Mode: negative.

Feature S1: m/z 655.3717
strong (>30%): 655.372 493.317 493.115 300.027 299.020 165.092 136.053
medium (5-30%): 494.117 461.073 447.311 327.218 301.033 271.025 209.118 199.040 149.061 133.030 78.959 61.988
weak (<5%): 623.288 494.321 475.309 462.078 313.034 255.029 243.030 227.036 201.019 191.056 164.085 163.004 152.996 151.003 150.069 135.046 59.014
Unknown. Collision energy 27.5.

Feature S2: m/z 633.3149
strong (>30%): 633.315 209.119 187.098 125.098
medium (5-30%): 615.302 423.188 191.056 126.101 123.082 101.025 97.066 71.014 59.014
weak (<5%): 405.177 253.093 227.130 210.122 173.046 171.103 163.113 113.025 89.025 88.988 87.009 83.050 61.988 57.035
Ion C30H49O14-, likely [M-H]- of C30H50O14; structure open. Collision energy 27.5.
Fragment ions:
  633.315: precursor
  615.302: C30H47O13- loss of H2O
  423.188: C18H31O11-
  405.177: C18H29O10-
  253.093: C9H17O8-
  227.130: C12H19O4-
  209.119: C12H17O3-
  191.056: C7H11O6-
  187.098: C9H15O4-
  173.046: C7H9O5-
  171.103: C9H15O3-
  125.098: C8H13O-
  123.082: C8H11O-
  101.025: C4H5O3-
  97.066: C6H9O-
  89.025: C3H5O3-
  83.050: C5H7O-
  71.014: C3H3O2-
  59.014: C2H3O2-
  57.035: C3H5O-

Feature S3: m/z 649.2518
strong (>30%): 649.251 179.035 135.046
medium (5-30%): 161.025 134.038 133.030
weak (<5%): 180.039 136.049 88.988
No annotation. Collision energy 27.5.

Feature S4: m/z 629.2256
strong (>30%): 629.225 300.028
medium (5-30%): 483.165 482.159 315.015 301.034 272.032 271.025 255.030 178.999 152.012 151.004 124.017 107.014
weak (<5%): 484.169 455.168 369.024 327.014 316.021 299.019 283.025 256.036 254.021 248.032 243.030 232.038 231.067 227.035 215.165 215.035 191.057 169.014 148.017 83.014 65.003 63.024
Unassigned. Collision energy 27.5.

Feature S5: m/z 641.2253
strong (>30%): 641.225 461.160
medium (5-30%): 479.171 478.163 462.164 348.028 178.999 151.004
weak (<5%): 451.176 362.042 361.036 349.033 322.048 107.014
Unassigned. Collision energy 27.5.

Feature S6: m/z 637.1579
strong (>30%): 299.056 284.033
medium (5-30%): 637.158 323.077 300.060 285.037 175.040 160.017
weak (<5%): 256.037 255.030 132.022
Ion C32H29O14-, likely [M-H]- of C32H30O14; structure open. Likely class: Flavonoids. Collision energy 27.5.
Fragment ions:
  637.158: precursor
  323.077: C15H15O8-
  299.056: C16H11O6-
  284.033: C15H8O6-•
  175.040: C10H7O3-

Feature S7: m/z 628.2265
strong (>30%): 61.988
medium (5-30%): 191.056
Not annotated. Collision energy 27.5.

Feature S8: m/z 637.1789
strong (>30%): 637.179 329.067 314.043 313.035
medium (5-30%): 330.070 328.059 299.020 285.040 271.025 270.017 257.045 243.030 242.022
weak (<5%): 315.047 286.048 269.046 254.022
Ion C29H33O16-, likely [M-H]- of C29H34O16; structure open. Likely class: Flavonoids. Collision energy 27.5.
Fragment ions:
  637.179: precursor
  329.067: C17H13O7-
  328.059: C17H12O7-•
  314.043: C16H10O7-•
  313.035: C16H9O7-
  285.040: C15H9O6-
  257.045: C14H9O5-
  243.030: C13H7O5-

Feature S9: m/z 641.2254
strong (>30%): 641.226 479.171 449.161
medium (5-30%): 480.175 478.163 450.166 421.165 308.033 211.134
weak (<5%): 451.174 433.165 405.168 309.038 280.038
Unknown. Collision energy 27.5.

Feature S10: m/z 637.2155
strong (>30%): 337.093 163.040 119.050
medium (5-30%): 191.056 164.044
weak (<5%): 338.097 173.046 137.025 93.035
No confident match or formula. Collision energy 27.5.

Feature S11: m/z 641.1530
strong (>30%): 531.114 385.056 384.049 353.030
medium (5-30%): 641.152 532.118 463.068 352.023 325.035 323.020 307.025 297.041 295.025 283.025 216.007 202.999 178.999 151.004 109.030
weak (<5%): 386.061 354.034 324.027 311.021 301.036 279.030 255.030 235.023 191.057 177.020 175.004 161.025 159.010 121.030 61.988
Ion C31H29O15-, likely [M-H]- of C31H30O15; structure open. Collision energy 27.5.
Fragment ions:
  641.152: precursor
  531.114: C25H23O13-
  463.068: C24H15O10-
  385.056: C19H13O9-
  384.049: C19H12O9-•
  325.035: C17H9O7-
  297.041: C16H9O6-
  109.030: C6H5O2-

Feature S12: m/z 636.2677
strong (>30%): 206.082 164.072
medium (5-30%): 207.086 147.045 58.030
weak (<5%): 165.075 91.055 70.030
No confident match or formula. Collision energy 27.5.

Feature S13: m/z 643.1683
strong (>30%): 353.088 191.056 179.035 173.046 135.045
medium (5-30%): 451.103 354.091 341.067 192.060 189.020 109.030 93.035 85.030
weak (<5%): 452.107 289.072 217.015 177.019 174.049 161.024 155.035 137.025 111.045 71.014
The ion is C31H31O15-. Collision energy 27.5.
Fragment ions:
  451.103: C24H19O9-
  353.088: C16H17O9-
  341.067: C18H13O7-
  191.056: C7H11O6-
  179.035: C9H7O4-
  173.046: C7H9O5-
  161.024: C9H5O3-
  137.025: C7H5O3-
  135.045: C8H7O2-
  111.045: C6H7O2-
  109.030: C6H5O2-
  93.035: C6H5O-
  85.030: C4H5O2-

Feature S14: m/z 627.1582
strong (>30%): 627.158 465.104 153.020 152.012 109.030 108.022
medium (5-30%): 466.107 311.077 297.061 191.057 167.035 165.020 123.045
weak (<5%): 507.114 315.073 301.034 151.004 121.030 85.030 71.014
Ion C27H31O17-, likely [M-H]- of C27H32O17; structure open. Likely class: Tannins. Collision energy 27.5.
Fragment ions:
  627.158: precursor
  507.114: C23H23O13-
  465.104: C21H21O12-
  315.073: C13H15O9-
  311.077: C14H15O8-
  297.061: C13H13O8-
  191.057: C7H11O6-
  167.035: C8H7O4-
  165.020: C8H5O4-
  153.020: C7H5O4-
  152.012: C7H4O4-•
  123.045: C7H7O2-
  109.030: C6H5O2-
  108.022: C6H4O2-•
  71.014: C3H3O2-

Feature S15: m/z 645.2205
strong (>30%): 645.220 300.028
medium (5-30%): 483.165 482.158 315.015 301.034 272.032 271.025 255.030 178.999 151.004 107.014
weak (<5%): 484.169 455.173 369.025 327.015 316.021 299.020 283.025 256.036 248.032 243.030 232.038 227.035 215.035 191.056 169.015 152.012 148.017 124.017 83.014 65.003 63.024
Unknown. Collision energy 27.5.

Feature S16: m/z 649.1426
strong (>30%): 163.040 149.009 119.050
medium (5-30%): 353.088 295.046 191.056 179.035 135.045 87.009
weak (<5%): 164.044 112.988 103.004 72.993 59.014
Ion C29H29O17-, likely [M-H]- of C29H30O17; structure open. Collision energy 27.5.
Fragment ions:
  353.088: C16H17O9-
  295.046: C13H11O8-
  191.056: C7H11O6-
  179.035: C9H7O4-
  163.040: C9H7O3-
  149.009: C4H5O6-
  135.045: C8H7O2-
  119.050: C8H7O-
  112.988: C4HO4-
  103.004: C3H3O4-
  87.009: C3H3O3-
  72.993: C2HO3-
  59.014: C2H3O2-

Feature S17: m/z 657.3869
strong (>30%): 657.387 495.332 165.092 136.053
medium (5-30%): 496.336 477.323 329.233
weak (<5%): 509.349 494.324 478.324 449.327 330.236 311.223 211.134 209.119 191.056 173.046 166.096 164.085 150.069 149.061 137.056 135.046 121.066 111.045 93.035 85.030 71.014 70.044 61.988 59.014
Ion C34H57O12-, likely [M-H]- of C34H58O12; structure open. Collision energy 27.5.
Fragment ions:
  657.387: precursor
  495.332: C28H47O7-
  477.323: C28H45O6-
  329.233: C18H33O5-
  209.119: C12H17O3-
  191.056: C7H11O6-
  173.046: C7H9O5-
  165.092: C10H13O2-
  150.069: C9H10O2-•
  149.061: C9H9O2-
  136.053: C8H8O2-•
  135.046: C8H7O2-
  121.066: C8H9O-

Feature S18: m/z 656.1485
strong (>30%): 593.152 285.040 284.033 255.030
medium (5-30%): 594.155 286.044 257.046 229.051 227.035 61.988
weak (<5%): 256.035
No annotation. Collision energy 27.5.

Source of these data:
Species named by the depositors: Houttuynia cordata
MS platform: Q Exactive
Study: Reference metabolome of Houttuynia cordata, several tissues, redundant spectra removed
